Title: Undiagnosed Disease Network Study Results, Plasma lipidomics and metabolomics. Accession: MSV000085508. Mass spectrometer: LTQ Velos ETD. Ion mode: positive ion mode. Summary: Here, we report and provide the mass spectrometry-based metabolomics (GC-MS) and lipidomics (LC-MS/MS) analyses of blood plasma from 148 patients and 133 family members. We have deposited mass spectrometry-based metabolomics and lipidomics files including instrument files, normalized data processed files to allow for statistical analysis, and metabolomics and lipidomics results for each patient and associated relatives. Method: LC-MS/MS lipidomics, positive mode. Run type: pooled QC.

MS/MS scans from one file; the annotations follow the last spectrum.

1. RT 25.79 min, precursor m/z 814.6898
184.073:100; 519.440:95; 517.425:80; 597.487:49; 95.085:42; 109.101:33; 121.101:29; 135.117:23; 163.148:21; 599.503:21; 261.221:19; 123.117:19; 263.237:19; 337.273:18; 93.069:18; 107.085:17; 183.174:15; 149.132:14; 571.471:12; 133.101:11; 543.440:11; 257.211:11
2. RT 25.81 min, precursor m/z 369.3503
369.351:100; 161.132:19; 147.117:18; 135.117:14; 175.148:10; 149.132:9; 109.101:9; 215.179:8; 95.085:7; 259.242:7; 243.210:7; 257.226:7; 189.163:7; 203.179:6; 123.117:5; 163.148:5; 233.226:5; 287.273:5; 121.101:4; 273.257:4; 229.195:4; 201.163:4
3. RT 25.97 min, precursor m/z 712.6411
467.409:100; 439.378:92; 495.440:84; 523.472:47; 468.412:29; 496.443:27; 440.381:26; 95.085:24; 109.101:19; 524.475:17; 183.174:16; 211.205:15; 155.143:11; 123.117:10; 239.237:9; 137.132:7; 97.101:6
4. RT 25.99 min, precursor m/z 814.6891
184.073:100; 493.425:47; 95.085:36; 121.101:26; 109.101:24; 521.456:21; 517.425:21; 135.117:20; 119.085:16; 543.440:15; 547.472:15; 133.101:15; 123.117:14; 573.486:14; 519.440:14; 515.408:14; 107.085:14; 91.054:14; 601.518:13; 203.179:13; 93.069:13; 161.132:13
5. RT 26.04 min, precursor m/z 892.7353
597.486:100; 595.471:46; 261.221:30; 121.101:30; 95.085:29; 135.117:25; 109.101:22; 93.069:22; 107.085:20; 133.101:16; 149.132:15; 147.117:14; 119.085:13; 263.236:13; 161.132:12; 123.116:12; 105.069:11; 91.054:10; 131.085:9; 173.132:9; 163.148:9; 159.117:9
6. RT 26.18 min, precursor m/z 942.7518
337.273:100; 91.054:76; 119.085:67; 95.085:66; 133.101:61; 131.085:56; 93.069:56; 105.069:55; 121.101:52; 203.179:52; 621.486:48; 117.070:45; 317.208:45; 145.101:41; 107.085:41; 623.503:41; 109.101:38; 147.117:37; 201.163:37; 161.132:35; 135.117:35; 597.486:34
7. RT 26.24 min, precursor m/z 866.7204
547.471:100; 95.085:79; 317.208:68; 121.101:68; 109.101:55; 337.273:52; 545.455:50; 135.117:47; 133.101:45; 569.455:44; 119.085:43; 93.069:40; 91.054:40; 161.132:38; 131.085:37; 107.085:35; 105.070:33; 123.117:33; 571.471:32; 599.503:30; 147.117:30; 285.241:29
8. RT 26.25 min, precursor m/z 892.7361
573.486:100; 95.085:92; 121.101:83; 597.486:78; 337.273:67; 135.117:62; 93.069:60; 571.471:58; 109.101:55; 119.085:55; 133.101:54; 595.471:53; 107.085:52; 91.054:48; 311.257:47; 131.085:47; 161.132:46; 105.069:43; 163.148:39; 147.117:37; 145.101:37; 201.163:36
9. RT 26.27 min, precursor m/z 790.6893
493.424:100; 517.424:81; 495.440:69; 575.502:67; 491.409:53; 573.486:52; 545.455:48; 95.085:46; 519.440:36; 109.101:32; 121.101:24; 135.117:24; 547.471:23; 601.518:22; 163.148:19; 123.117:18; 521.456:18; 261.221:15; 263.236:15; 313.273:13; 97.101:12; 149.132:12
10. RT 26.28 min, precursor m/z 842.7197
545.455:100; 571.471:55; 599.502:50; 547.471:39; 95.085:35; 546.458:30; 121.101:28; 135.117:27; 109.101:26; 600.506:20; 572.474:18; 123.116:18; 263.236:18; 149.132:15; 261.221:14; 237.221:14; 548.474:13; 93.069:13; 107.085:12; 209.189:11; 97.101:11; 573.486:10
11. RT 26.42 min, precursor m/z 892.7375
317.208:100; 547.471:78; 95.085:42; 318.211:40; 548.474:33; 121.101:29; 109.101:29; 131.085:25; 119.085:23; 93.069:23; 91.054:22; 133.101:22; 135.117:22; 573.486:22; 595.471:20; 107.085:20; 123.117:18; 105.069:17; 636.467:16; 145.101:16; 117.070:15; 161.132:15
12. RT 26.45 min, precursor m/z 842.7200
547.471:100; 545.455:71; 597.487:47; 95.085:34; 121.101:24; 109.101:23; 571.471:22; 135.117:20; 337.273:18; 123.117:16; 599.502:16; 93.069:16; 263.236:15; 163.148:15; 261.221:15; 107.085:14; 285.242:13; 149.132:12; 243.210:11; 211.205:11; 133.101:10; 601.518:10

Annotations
1 (814.6898): Level 3: TG 48:5 | C51H88O6 | [M+NH4]+.
Assigned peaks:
  93.069: C7H9+
  95.085: C7H11+
  107.085: C8H11+
  109.101: C8H13+
  121.101: C9H13+
  123.117: C9H15+
  133.101: C10H13+
  135.117: C10H15+
  149.132: C11H17+
  163.148: C12H19+
  183.174: C12H23O+
  257.211: C15H29O3+
  261.221: C18H29O+
  263.237: C18H31O+
  337.273: C21H37O3+
  517.425: C33H57O4+
  519.440: C33H59O4+
  543.440: C35H59O4+
  571.471: C37H63O4+
  597.487: C39H65O4+
  599.503: C39H67O4+
2 (369.3503): Composition C27H45+; not identified further. Likely class: Steroids and steroid derivatives.
Assigned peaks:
  95.085: C7H11+
  109.101: C8H13+
  121.101: C9H13+
  123.117: C9H15+
  135.117: C10H15+
  147.117: C11H15+
  149.132: C11H17+
  161.132: C12H17+
  163.148: C12H19+
  175.148: C13H19+
  189.163: C14H21+
  201.163: C15H21+
  203.179: C15H23+
  215.179: C16H23+
  229.195: C17H25+
  233.226: C17H29+
  243.210: C18H27+
  257.226: C19H29+
  259.242: C19H31+
  273.257: C20H33+ loss of C7H12
  287.273: C21H35+ loss of C6H10
  369.351: C27H45+ precursor
3 (712.6411): triacylglycerol; TG 40:0; C43H82O6; [M+NH4]+.
Assigned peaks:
  95.085: C7H11+
  97.101: C7H13+
  109.101: C8H13+
  123.117: C9H15+
  137.132: C10H17+
  155.143: C10H19O+
  183.174: C12H23O+
  211.205: C14H27O+
  239.237: C16H31O+
  439.378: C27H51O4+
  467.409: C29H55O4+
  495.440: C31H59O4+
  523.472: C33H63O4+
4 (814.6891): [M+NH4]+ of C51H88O6. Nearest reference: TG 48:5; the fit is partial.
Assigned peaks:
  91.054: C7H7+
  93.069: C7H9+
  95.085: C7H11+
  107.085: C8H11+
  109.101: C8H13+
  119.085: C9H11+
  121.101: C9H13+
  123.117: C9H15+
  133.101: C10H13+
  135.117: C10H15+
  161.132: C12H17+
  184.073: C9H12O4+•
  517.425: C33H57O4+
  519.440: C33H59O4+
  543.440: C35H59O4+
  547.472: C35H63O4+
  573.486: C37H65O4+
5 (892.7353): [M+NH4]+ of TG 54:8, C57H94O6 (rule-based lipid annotation).
Assigned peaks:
  91.054: C7H7+
  93.069: C7H9+
  95.085: C7H11+
  105.069: C8H9+
  107.085: C8H11+
  109.101: C8H13+
  119.085: C9H11+
  121.101: C9H13+
  123.116: C9H15+
  131.085: C10H11+
  133.101: C10H13+
  135.117: C10H15+
  147.117: C11H15+
  149.132: C11H17+
  159.117: C12H15+
  161.132: C12H17+
  163.148: C12H19+
  173.132: C13H17+
  261.221: C18H29O+
  263.236: C18H31O+
  595.471: C39H63O4+
  597.486: C39H65O4+
6 (942.7518): triacylglycerol; TG 58:11; C61H96O6; [M+NH4]+. Only the total of carbons and double bonds is known.
Assigned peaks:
  91.054: C7H7+
  93.069: C7H9+
  95.085: C7H11+
  105.069: C8H9+
  107.085: C8H11+
  109.101: C8H13+
  117.070: C9H9+
  119.085: C9H11+
  121.101: C9H13+
  131.085: C10H11+
  133.101: C10H13+
  135.117: C10H15+
  145.101: C11H13+
  147.117: C11H15+
  161.132: C12H17+
  201.163: C15H21+
  203.179: C15H23+
  337.273: C21H37O3+
  597.486: C39H65O4+
  621.486: C41H65O4+
  623.503: C41H67O4+
7 (866.7204): [M+NH4]+ of TG 52:7, C55H92O6 (rule-based lipid annotation).
Assigned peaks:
  91.054: C7H7+
  93.069: C7H9+
  95.085: C7H11+
  105.070: C8H9+
  107.085: C8H11+
  109.101: C8H13+
  119.085: C9H11+
  121.101: C9H13+
  123.117: C9H15+
  131.085: C10H11+
  133.101: C10H13+
  135.117: C10H15+
  147.117: C11H15+
  161.132: C12H17+
  285.241: C17H33O3+
  337.273: C21H37O3+
  545.455: C35H61O4+
  547.471: C35H63O4+
  569.455: C37H61O4+
  571.471: C37H63O4+
  599.503: C39H67O4+
8 (892.7361): Lipid: TG 54:8 (C57H94O6, [M+NH4]+).
Assigned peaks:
  91.054: C7H7+
  93.069: C7H9+
  95.085: C7H11+
  105.069: C8H9+
  107.085: C8H11+
  109.101: C8H13+
  119.085: C9H11+
  121.101: C9H13+
  131.085: C10H11+
  133.101: C10H13+
  135.117: C10H15+
  145.101: C11H13+
  147.117: C11H15+
  161.132: C12H17+
  163.148: C12H19+
  201.163: C15H21+
  311.257: C19H35O3+
  337.273: C21H37O3+
  571.471: C37H63O4+
  573.486: C37H65O4+
  595.471: C39H63O4+
  597.486: C39H65O4+
9 (790.6893): Lipid: TG 46:3 (C49H88O6, [M+NH4]+).
Assigned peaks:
  95.085: C7H11+
  97.101: C7H13+
  109.101: C8H13+
  121.101: C9H13+
  123.117: C9H15+
  135.117: C10H15+
  149.132: C11H17+
  163.148: C12H19+
  261.221: C18H29O+
  263.236: C18H31O+
  313.273: C19H37O3+
  491.409: C31H55O4+
  493.424: C31H57O4+
  495.440: C31H59O4+
  517.424: C33H57O4+
  519.440: C33H59O4+
  521.456: C33H61O4+
  545.455: C35H61O4+
  547.471: C35H63O4+
  573.486: C37H65O4+
  575.502: C37H67O4+
  601.518: C39H69O4+
10 (842.7197): [M+NH4]+ of TG 50:5, C53H92O6 (rule-based lipid annotation). Sum composition; the individual chains are not resolved.
Assigned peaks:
  93.069: C7H9+
  95.085: C7H11+
  97.101: C7H13+
  107.085: C8H11+
  109.101: C8H13+
  121.101: C9H13+
  123.116: C9H15+
  135.117: C10H15+
  149.132: C11H17+
  209.189: C14H25O+
  237.221: C16H29O+
  261.221: C18H29O+
  263.236: C18H31O+
  545.455: C35H61O4+
  547.471: C35H63O4+
  571.471: C37H63O4+
  573.486: C37H65O4+
  599.502: C39H67O4+
11 (892.7375): Level 3: TG 54:8 | C57H94O6 | [M+NH4]+.
Assigned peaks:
  91.054: C7H7+
  93.069: C7H9+
  95.085: C7H11+
  105.069: C8H9+
  107.085: C8H11+
  109.101: C8H13+
  117.070: C9H9+
  119.085: C9H11+
  121.101: C9H13+
  123.117: C9H15+
  131.085: C10H11+
  133.101: C10H13+
  135.117: C10H15+
  145.101: C11H13+
  161.132: C12H17+
  547.471: C35H63O4+
  573.486: C37H65O4+
  595.471: C39H63O4+
12 (842.7200): Lipid: TG 50:5 (C53H92O6, [M+NH4]+).
Assigned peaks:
  93.069: C7H9+
  95.085: C7H11+
  107.085: C8H11+
  109.101: C8H13+
  121.101: C9H13+
  123.117: C9H15+
  133.101: C10H13+
  135.117: C10H15+
  149.132: C11H17+
  163.148: C12H19+
  211.205: C14H27O+
  243.210: C18H27+
  261.221: C18H29O+
  263.236: C18H31O+
  285.242: C17H33O3+
  337.273: C21H37O3+
  545.455: C35H61O4+
  547.471: C35H63O4+
  571.471: C37H63O4+
  597.487: C39H65O4+
  599.502: C39H67O4+
  601.518: C39H69O4+
